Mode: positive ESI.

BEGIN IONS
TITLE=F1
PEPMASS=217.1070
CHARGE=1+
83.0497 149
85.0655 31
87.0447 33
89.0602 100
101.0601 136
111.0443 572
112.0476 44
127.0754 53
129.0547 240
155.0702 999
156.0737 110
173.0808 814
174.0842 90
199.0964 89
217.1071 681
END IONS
Composition C10H17O5+; not identified further. Confidence 0.99. Elutes at 3 s.
Annotated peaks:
83.0497: C5H7O+
89.0602: C4H9O2+
101.0601: C5H9O2+
111.0443: C6H7O2+
127.0754: C7H11O2+ loss of C3H6O3
129.0547: C6H9O3+ loss of C4H8O2
199.0964: C10H15O4+ loss of H2O
217.1071: C10H17O5+ precursor

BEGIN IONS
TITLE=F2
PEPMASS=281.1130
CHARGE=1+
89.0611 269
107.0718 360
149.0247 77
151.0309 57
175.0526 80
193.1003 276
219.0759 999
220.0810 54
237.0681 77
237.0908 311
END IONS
Unassigned. Elutes at 7 s.

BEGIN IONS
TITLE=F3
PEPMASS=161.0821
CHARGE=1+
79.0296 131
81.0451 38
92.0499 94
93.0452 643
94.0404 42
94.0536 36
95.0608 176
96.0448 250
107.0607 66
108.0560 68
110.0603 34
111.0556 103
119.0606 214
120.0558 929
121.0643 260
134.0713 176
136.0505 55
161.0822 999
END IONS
Composition C8H9N4+; not identified further. Confidence 1.00. Elutes at 8 s.
Annotated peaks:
79.0296: C4H3N2+ loss of C4H6N2
81.0451: C4H5N2+ loss of C4H4N2
92.0499: C6H6N+ loss of C2H3N3
93.0452: C5H5N2+ loss of C3H4N2
94.0404: C4H4N3+ loss of C4H5N
95.0608: C5H7N2+ loss of C3H2N2
107.0607: C6H7N2+ loss of C2H2N2
108.0560: C5H6N3+ loss of C3H3N
119.0606: C7H7N2+ loss of CH2N2
120.0558: C6H6N3+ loss of C2H3N
134.0713: C7H8N3+ loss of HCN
161.0822: C8H9N4+ precursor

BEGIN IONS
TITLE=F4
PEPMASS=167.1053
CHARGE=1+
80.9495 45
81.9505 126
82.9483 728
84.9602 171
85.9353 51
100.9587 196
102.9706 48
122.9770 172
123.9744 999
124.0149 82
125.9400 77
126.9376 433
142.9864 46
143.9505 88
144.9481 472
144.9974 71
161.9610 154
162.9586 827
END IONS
No annotation. Elutes at 10 s.

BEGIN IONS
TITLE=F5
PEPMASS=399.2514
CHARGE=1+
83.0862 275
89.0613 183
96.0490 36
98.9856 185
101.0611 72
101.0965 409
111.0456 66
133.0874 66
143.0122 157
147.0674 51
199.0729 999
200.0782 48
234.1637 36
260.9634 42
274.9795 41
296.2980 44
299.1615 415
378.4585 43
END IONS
Tentative: Tri(butoxyethyl)phosphate (C18H39O7P, [M+H]+), CCCCOCCOP(=O)(OCCOCCCC)OCCOCCCC, or a close isomer. (Organic acids and derivatives > Organic phosphoric acids and derivatives). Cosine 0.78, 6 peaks. Elutes at 14 s.
Annotated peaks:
83.0862: C6H11+
98.9856: H4O4P+
101.0965: C6H13O+
199.0729: C6H16O5P+
299.1615: C12H28O6P+

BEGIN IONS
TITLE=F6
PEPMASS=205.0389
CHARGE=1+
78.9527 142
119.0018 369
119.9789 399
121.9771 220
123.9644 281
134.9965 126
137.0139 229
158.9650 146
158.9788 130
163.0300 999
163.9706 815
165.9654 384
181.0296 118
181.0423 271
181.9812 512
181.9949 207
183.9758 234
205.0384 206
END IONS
Unassigned. Elutes at 15 s.

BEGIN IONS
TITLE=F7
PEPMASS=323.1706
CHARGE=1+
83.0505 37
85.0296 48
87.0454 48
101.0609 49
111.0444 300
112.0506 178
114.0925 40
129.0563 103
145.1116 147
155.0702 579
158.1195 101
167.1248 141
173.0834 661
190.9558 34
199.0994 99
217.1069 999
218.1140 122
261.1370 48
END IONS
Composition C14H27O8+; not identified further. Likely class: Fatty Acyls. Confidence 0.98. Elutes at 16 s.
Annotated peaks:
85.0296: C4H5O2+
87.0454: C4H7O2+
101.0609: C5H9O2+
111.0444: C6H7O2+
129.0563: C6H9O3+
217.1069: C10H17O5+

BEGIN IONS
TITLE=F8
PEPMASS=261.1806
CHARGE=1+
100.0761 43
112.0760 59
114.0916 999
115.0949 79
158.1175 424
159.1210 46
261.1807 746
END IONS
Ion C12H25N2O4+, likely [M+H]+ of C12H24N2O4; structure open. Confidence 0.97. Elutes at 18 s.
Annotated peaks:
100.0761: C5H10NO+
112.0760: C6H10NO+
114.0916: C6H12NO+
158.1175: C8H16NO2+
261.1807: C12H25N2O4+ precursor
Candidates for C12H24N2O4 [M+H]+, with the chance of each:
[O-][N+]1(CCOCCN2CCOCC2)CCOCC1 (in silico): 12%
something else: 88%

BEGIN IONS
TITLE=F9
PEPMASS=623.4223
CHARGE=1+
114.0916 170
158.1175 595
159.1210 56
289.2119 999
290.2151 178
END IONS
No confident match or formula. Elutes at 21 s.

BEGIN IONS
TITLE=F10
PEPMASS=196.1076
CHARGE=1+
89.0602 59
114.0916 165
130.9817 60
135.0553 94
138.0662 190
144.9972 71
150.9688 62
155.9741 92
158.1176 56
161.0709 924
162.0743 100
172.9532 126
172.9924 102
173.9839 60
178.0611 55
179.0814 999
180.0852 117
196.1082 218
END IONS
Ion C9H14N3O2+, likely [M+H]+ of C9H13N3O2; structure open. Confidence 0.94. Elutes at 28 s.
Annotated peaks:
114.0916: C6H12NO+ loss of C3H2N2O
135.0553: C7H7N2O+ loss of C2H7NO
138.0662: C6H8N3O+ loss of C3H6O
161.0709: C9H9N2O+ loss of H2O + NH3
179.0814: C9H11N2O2+ loss of NH3
196.1082: C9H14N3O2+ precursor

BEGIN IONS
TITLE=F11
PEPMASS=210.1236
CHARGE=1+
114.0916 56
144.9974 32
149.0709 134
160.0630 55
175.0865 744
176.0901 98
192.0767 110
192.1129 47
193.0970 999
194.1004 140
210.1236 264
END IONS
Ion C10H16N3O2+, likely [M+H]+ of C10H15N3O2; structure open. Likely class: Benzene and substituted derivatives. Confidence 1.00. Elutes at 32 s.
Annotated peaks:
114.0916: C6H12NO+ loss of C4H4N2O
149.0709: C8H9N2O+ loss of C2H7NO
175.0865: C10H11N2O+ loss of H2O + NH3
192.1129: C10H14N3O+ loss of H2O
193.0970: C10H13N2O2+ loss of NH3
210.1236: C10H16N3O2+ precursor

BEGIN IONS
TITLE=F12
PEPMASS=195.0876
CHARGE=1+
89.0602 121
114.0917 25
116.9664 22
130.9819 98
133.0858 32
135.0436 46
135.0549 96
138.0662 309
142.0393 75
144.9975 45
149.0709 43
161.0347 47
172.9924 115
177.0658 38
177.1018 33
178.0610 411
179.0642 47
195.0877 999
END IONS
Composition C8H11N4O2+; not identified further. Confidence 1.00. Elutes at 46 s.
Annotated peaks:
135.0549: C7H7N2O+ loss of CH4N2O
138.0662: C6H8N3O+ loss of C2H3NO
178.0610: C8H8N3O2+ loss of NH3
195.0877: C8H11N4O2+ precursor
Candidates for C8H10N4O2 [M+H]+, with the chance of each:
[3-(carbamoylamino)phenyl]urea, NC(=O)Nc1cccc(NC(N)=O)c1: 38%
3-(2-carbamoylhydrazinyl)benzamide, NC(=O)NNc1cccc(C(N)=O)c1: 4%
something else: 58%

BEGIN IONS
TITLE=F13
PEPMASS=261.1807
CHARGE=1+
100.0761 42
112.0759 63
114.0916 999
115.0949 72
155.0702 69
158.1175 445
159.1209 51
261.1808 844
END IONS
Ion C12H25N2O4+, likely [M+H]+ of C12H24N2O4; structure open. Confidence 0.97. Elutes at 50 s.
Annotated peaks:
100.0761: C5H10NO+
112.0759: C6H10NO+
114.0916: C6H12NO+
158.1175: C8H16NO2+
261.1808: C12H25N2O4+ precursor
Candidates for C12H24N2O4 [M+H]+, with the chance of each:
[O-][N+]1(CCOCCN2CCOCC2)CCOCC1 (in silico): 12%
something else: 88%

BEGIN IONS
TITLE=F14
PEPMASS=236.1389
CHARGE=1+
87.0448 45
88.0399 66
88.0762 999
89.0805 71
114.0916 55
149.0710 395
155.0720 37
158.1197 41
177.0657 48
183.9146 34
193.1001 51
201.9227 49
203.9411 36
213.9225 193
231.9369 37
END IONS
Ion C12H18N3O2+, likely [M+H]+ of C12H17N3O2; structure open. Confidence 0.94. Elutes at 63 s.
Annotated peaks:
87.0448: C4H7O2+
88.0399: C3H6NO2+
88.0762: C4H10NO+
114.0916: C6H12NO+
149.0710: C8H9N2O+ loss of C4H9NO
177.0657: C9H9N2O2+ loss of C3H9N
Candidates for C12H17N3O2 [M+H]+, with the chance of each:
N-(3-amino-4-methylphenyl)morpholine-4-carboxamide, Cc1ccc(NC(=O)N2CCOCC2)cc1N: 23%
N-(5-amino-2-methylphenyl)morpholine-4-carboxamide, Cc1ccc(N)cc1NC(=O)N1CCOCC1: 5%
something else: 72%

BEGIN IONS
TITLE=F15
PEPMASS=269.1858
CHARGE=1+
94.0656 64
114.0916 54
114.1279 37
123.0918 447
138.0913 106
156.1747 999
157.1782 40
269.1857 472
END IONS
Composition C14H25N2O3+; not identified further. Confidence 0.96. Elutes at 67 s.
Annotated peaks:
94.0656: C6H8N+
114.0916: C6H12NO+
123.0918: C7H11N2+
138.0913: C8H12NO+
156.1747: C10H22N+
269.1857: C14H25N2O3+ precursor

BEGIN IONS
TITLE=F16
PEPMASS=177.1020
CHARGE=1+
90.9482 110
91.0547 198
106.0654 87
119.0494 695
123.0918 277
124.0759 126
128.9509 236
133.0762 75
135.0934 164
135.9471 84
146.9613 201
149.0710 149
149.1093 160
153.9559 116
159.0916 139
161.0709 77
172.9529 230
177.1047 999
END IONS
Ion C10H13N2O+, likely [M+H]+ of C10H12N2O; structure open. Confidence 0.91. Elutes at 68 s.
Annotated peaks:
91.0547: C7H7+ loss of C3H6N2O
106.0654: C7H8N+ loss of C3H5NO
119.0494: C8H7O+ loss of C2H6N2
123.0918: C7H11N2+ loss of C3H2O
124.0759: C7H10NO+ loss of C3H3N
133.0762: C8H9N2+ loss of C2H4O
135.0934: C8H11N2+ loss of C2H2O
149.0710: C8H9N2O+ loss of C2H4
149.1093: C9H13N2+ loss of CO
159.0916: C10H11N2+ loss of H2O
161.0709: C9H9N2O+ loss of CH4
177.1047: C10H13N2O+ precursor
Candidates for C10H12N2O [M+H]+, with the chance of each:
N-(3-amino-4-methylphenyl)prop-2-enamide, C=CC(=O)Nc1ccc(C)c(N)c1: 17%
something else: 83%

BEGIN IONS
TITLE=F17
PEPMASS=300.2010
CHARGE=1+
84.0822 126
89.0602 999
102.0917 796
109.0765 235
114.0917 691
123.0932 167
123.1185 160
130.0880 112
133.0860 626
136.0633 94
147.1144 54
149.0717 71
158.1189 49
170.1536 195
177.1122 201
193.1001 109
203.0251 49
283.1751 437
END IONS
Composition C12H30NO7+; not identified further. Likely class: Organooxygen compounds. Confidence 1.00. Elutes at 69 s.
Annotated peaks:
89.0602: C4H9O2+
123.1185: C9H15+
133.0860: C6H13O3+
158.1189: C8H16NO2+
170.1536: C10H20NO+
283.1751: C12H27O7+ loss of NH3

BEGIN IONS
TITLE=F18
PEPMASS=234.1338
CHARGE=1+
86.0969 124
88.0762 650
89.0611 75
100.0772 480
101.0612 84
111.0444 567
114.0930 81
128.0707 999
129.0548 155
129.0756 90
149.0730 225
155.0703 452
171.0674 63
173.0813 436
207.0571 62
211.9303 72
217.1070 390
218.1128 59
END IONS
Composition C10H20NO5+; not identified further. Confidence 1.00. Elutes at 81 s.
Annotated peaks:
89.0611: C4H9O2+
101.0612: C5H9O2+
111.0444: C6H7O2+
129.0548: C6H9O3+
171.0674: C8H11O4+ loss of C2H9NO
217.1070: C10H17O5+ loss of NH3

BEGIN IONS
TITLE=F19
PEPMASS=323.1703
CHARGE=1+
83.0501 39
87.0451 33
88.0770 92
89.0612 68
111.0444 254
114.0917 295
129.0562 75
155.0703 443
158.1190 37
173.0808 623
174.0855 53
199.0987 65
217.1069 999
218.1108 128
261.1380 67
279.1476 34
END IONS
Composition C14H27O8+; not identified further. Likely class: Fatty Acyls. Confidence 0.98. Elutes at 87 s.
Annotated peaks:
89.0612: C4H9O2+
111.0444: C6H7O2+
129.0562: C6H9O3+
217.1069: C10H17O5+

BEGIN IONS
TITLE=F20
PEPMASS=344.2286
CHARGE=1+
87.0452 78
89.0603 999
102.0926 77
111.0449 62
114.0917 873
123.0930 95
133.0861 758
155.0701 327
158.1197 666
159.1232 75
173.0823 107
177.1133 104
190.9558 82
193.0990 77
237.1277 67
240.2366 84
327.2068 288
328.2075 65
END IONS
Composition C14H34NO8+; not identified further. Confidence 0.99. Elutes at 88 s.
Annotated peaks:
87.0452: C4H7O2+
89.0603: C4H9O2+
111.0449: C6H7O2+
133.0861: C6H13O3+
177.1133: C8H17O4+

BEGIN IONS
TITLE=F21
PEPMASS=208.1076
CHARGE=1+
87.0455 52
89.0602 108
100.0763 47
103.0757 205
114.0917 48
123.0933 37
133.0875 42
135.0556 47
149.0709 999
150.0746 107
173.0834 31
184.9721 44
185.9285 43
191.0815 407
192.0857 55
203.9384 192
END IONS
Composition C10H14N3O2+; not identified further. Confidence 0.96. Elutes at 98 s.
Annotated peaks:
87.0455: C4H7O2+
100.0763: C5H10NO+
103.0757: C5H11O2+
114.0917: C6H12NO+ loss of C4H2N2O
135.0556: C7H7N2O+ loss of C3H7NO
149.0709: C8H9N2O+ loss of C2H5NO
191.0815: C10H11N2O2+ loss of NH3

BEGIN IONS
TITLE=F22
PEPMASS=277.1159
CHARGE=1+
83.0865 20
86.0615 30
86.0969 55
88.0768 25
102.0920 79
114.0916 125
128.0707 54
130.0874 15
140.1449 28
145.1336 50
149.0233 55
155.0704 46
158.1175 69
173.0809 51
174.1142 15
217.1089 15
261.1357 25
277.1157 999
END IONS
Ion C12H18N2NaO4+, likely [M+Na]+ of C12H18N2O4; structure open. Likely class: Benzene and substituted derivatives. Another ion of the same compound would help confirm this. Confidence 0.90. Elutes at 99 s.
Annotated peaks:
83.0865: C6H11+
86.0615: C4H8NO+
86.0969: C5H12N+
88.0768: C4H10NO+
102.0920: C5H12NO+
114.0916: C6H12NO+
128.0707: C6H10NO2+
130.0874: C6H12NO2+
140.1449: C9H18N+
149.0233: C8H5O3+
158.1175: C8H16NO2+
174.1142: C8H16NO3+
277.1157: C12H18N2NaO4+ precursor

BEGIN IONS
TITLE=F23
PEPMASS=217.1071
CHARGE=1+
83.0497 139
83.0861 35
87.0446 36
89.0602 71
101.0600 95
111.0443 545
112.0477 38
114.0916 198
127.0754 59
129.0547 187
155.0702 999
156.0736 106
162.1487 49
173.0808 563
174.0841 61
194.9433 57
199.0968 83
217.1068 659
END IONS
Not annotated. Elutes at 102 s.

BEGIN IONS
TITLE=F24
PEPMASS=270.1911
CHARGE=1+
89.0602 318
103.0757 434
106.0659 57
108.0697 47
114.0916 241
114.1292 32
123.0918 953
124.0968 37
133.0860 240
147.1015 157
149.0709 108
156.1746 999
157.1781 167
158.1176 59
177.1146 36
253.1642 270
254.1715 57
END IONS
Composition C11H28NO6+; not identified further. Likely class: Organooxygen compounds. Confidence 1.00. Elutes at 113 s.
Annotated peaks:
89.0602: C4H9O2+
103.0757: C5H11O2+
133.0860: C6H13O3+
147.1015: C7H15O3+
156.1746: C10H22N+
158.1176: C8H16NO2+
253.1642: C11H25O6+ loss of NH3

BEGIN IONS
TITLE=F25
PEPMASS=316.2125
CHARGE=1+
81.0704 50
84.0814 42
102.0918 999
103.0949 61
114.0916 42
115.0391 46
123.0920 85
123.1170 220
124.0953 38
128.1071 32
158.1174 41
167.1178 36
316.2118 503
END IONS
Ion C16H30NO5+, likely [M+H]+ of C16H29NO5; structure open. Likely class: Fatty Acyls. Confidence 0.91. Elutes at 113 s.
Annotated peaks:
81.0704: C6H9+
84.0814: C5H10N+
102.0918: C5H12NO+
114.0916: C6H12NO+
115.0391: C5H7O3+
123.1170: C9H15+
158.1174: C8H16NO2+
316.2118: C16H30NO5+ precursor
Candidates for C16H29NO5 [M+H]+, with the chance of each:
COC(=O)CCC(=O)OCCN1C(C)(C)CC(O)CC1(C)C: 11%
CC1(C)CC(OC(=O)CCCC(=O)O)CC(C)(C)N1CCO (in silico): 3%
COC(=O)CCC(=O)OC1CC(C)(C)N(CCO)C(C)(C)C1 (in silico): 3%
something else: 83%

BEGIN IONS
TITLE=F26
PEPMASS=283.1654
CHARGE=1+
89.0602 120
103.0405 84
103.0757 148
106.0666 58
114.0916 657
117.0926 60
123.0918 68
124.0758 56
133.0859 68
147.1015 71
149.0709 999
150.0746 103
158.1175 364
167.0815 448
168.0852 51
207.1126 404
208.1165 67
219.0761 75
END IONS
Ion C14H23N2O4+, likely [M+H]+ of C14H22N2O4; structure open. Likely class: Benzene and substituted derivatives. Confidence 0.97. Elutes at 113 s.
Annotated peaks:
103.0405: C4H7O3+
103.0757: C5H11O2+
106.0666: C7H8N+
114.0916: C6H12NO+
117.0926: C6H13O2+
123.0918: C7H11N2+
124.0758: C7H10NO+
147.1015: C7H15O3+
149.0709: C8H9N2O+
158.1175: C8H16NO2+
167.0815: C8H11N2O2+
207.1126: C11H15N2O2+ loss of C3H8O2

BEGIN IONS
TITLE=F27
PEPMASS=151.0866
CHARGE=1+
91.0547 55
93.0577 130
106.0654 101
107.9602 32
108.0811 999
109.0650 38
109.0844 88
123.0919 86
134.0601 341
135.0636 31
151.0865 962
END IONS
Composition C8H11N2O+; not identified further. Likely class: Benzene and substituted derivatives. Confidence 1.00. Elutes at 120 s.
Annotated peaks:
91.0547: C7H7+ loss of CH4N2O
106.0654: C7H8N+ loss of CH3NO
108.0811: C7H10N+ loss of HNCO
123.0919: C7H11N2+ loss of CO
134.0601: C8H8NO+ loss of NH3
151.0865: C8H11N2O+ precursor

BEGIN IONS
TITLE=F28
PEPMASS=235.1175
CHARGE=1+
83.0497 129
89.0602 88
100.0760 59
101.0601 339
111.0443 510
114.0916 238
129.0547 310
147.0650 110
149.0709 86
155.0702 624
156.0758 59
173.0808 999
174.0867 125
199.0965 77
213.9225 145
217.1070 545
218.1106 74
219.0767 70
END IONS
Ion C10H19O6+, likely [M+H]+ of C10H18O6; structure open. Confidence 0.99. Elutes at 125 s.
Annotated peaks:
83.0497: C5H7O+
89.0602: C4H9O2+
101.0601: C5H9O2+
111.0443: C6H7O2+
129.0547: C6H9O3+
147.0650: C6H11O4+ loss of C4H8O2
199.0965: C10H15O4+ loss of 2 H2O
217.1070: C10H17O5+ loss of H2O
Candidates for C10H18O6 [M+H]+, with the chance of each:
6-[2-(2-hydroxyethoxy)ethoxy]-6-oxohexanoic acid, O=C(O)CCCCC(=O)OCCOCCO: 10%
bis(2-hydroxyethyl) hexanedioate, O=C(CCCCC(=O)OCCO)OCCO: 6%
something else: 84%

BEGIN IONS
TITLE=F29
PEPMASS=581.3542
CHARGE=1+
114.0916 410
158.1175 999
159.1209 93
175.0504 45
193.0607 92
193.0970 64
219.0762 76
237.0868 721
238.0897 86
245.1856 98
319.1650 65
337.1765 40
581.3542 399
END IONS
Unknown. Elutes at 125 s.

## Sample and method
Sample origin: Homo sapiens
Acquired on: Q Exactive
Preparation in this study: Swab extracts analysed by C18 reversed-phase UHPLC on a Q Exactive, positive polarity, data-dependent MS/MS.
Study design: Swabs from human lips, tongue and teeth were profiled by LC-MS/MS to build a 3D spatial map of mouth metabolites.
Method: C18 RP-UHPLC, Q Exactive, positive mode
Material: mouth swab
Dataset: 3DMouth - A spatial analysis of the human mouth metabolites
